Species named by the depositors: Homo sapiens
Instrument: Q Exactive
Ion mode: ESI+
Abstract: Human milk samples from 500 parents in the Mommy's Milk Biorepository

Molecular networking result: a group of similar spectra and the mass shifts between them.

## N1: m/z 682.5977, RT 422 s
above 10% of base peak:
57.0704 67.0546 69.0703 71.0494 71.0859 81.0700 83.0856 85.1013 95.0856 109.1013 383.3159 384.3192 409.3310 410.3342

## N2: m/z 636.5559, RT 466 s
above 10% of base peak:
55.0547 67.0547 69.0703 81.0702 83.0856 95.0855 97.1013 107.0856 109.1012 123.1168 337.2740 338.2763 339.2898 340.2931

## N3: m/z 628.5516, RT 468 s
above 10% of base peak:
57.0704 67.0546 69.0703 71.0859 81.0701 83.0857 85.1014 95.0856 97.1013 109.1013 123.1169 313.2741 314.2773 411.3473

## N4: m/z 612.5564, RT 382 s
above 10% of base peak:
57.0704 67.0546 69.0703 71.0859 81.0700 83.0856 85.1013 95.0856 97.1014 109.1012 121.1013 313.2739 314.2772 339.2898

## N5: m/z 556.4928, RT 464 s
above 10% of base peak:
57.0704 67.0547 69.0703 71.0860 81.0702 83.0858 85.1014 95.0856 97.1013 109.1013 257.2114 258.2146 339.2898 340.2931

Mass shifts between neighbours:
N4 = N5 +C4H8 (56.0636)
N3 = N4 +O (15.9952)
N1 = N4 +C4H6O (70.0413)
N2 = N4 +C2 (23.9995)

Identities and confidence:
N4: Likely formula C37H70O5 ([M+NH4]+, ion C37H74NO5+). Class: Glycerolipids.
N5: Level 3: DG 12:0_18:1 | C33H62O5 | [M+NH4]+.
N3: Fragments: 313.2741 C19H37O3+, 109.1013 C8H13+, 95.0856 C7H11+, 81.0701 C6H9+, 71.0859 C5H11+, 57.0704 C4H9+. Lipid: TG 34:0 (C37H70O6, [M+NH4]+).
N1: Likely formula C41H76O6 ([M+NH4]+, ion C41H80NO6+).
N2: Likely formula C39H70O5 ([M+NH4]+, ion C39H74NO5+). Confidence 0.97.
